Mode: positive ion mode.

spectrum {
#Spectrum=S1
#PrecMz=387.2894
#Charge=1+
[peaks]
387.290 15% <precursor>
370.282 30%
369.279 100% <C25H37O2+>
337.253 22% <C24H33O+>
319.242 18% <C24H31+>
227.180 12% <C17H23+>
227.143 22% <C16H19O+>
213.164 16% <C16H21+>
209.133 17% <C16H17+>
199.149 17% <C15H19+>
159.117 18% <C12H15+>
145.102 14% <C11H13+>
115.076 15% <C6H11O2+>
95.086 12% <C7H11+>
}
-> Composition C25H39O3+; not identified further. Likely class: Steroids and steroid derivatives. (p = 1.00). It comes off at 4.9 min.

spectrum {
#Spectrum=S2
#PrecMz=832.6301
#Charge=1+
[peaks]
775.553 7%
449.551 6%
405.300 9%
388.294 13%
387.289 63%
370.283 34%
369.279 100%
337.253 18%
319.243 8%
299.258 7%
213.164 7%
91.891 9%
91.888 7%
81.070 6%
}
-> Unknown. It comes off at 4.9 min.

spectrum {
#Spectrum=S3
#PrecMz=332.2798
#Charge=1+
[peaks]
280.236 25%
279.232 100% <C18H31O2+>
261.221 21% <C18H29O+>
137.133 14% <C10H17+>
135.117 14% <C10H15+>
123.117 23% <C9H15+>
121.101 19% <C9H13+>
113.096 15% <C7H13O+>
109.101 28% <C8H13+>
97.101 16% <C7H13+>
95.086 61% <C7H11+>
81.070 65% <C6H9+>
69.070 14% <C5H9+>
67.055 36% <C5H7+>
}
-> C18H38NO4+; most likely C18H34O4 as [M+NH4]+. No structure assigned. (p = 0.96). It comes off at 4.8 min.

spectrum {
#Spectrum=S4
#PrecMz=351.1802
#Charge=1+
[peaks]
333.170 17% <C19H25O5+>
315.159 7% <C19H23O4+>
259.206 7%
235.097 13% <C13H15O4+>
198.085 14%
197.081 100% <C10H13O4+>
147.117 11% <C11H15+>
137.060 10% <C8H9O2+>
109.101 7% <C8H13+>
107.086 8% <C8H11+>
105.070 7% <C8H9+>
90.977 15%
80.948 10%
67.055 7% <C5H7+>
}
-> Ion formula probably C19H27O6+. (p = 0.79). It comes off at 4.7 min.

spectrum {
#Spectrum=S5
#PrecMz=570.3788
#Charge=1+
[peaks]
516.349 10% <C34H46NO3+>
338.256 15%
337.253 35% <C24H33O+>
319.242 23% <C24H31+>
227.144 12% <C16H19O+>
213.164 11% <C16H21+>
209.133 15% <C16H17+>
199.149 7% <C15H19+>
196.098 9% <C10H14NO3+>
181.106 10%
180.102 100% <C10H14NO2+>
120.081 73% <C8H10N+>
119.086 7% <C9H11+>
91.888 7%
}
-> C34H52NO6+; most likely C34H51NO6 as [M+H]+. No structure assigned. Likely class: Steroids and steroid derivatives. (p = 0.96). It comes off at 4.9 min.
Structure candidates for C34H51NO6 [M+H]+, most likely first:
  51% COC(=O)C(Cc1ccccc1)NC(=O)CCC(C)C1CCC2C3C(O)CC4CC(O)CCC4(C)C3CC(O)C12C
  49% other

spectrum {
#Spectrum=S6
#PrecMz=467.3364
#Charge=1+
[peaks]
432.319 31%
431.316 80% <C27H43O4+>
395.295 13% <C27H39O2+>
340.271 34%
339.269 100% <C24H35O+>
322.262 14%
321.258 50% <C24H33+>
215.180 15% <C16H23+>
201.164 18% <C15H21+>
175.148 14% <C13H19+>
161.132 17% <C12H17+>
107.086 19% <C8H11+>
101.060 19% <C5H9O2+>
81.070 18% <C6H9+>
}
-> C27H47O6+; most likely C27H46O6 as [M+H]+. No structure assigned. Likely class: Steroids and steroid derivatives. (p = 0.98). It comes off at 4.6 min.
Structure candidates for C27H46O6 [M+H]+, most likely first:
  7% CC(CCC(=O)OCC(O)CO)C1CCC2C3C(O)CC4CC(O)CCC4(C)C3CCC12C (in silico)
  5% CC(CCC(=O)OCC(O)CO)C1CCC2C3CC(O)C4CC(O)CCC4(C)C3CCC12C (in silico)
  88% other

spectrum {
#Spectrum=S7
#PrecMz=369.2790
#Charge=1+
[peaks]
369.279 100% <precursor>
337.253 13% <C24H33O+>
227.143 12% <C16H19O+>
213.164 21% <C16H21+>
199.149 13% <C15H19+>
159.117 18% <C12H15+>
147.117 12% <C11H15+>
145.102 14% <C11H13+>
133.102 14% <C10H13+>
119.086 12% <C9H11+>
115.076 15% <C6H11O2+>
107.086 16% <C8H11+>
95.086 14% <C7H11+>
81.070 14% <C6H9+>
}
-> Composition C25H37O2+; not identified further. (p = 1.00) May be an in-source fragment of S1. It comes off at 4.9 min.

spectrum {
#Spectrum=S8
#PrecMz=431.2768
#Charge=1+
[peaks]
431.277 37% <precursor>
413.304 3%
389.207 3%
166.095 6%
165.091 12% <C10H13O2+>
151.076 2%
136.084 3%
135.081 39% <C9H11O+>
129.055 3%
120.089 6%
119.086 100% <C9H11+>
111.044 3%
107.086 11% <C8H11+>
69.034 6% <C4H5O+>
}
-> [M+Na]+ of C24H40O5: cholic acid, CC(CCC(=O)O)C1CCC2C3C(O)CC4CC(O)CCC4(C)C3CC(O)C12C, or an isomer much like it. This ion alone may not settle the call. (p = 0.93). It comes off at 4.9 min.

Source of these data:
Organism or sample type: Homo sapiens
Mass spectrometer: Q Exactive
Preparation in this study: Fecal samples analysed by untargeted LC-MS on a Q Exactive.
Clinical group: inflammatory bowel disease
Material: feces
Study: IBD Stool Samples Metabolomics
Repository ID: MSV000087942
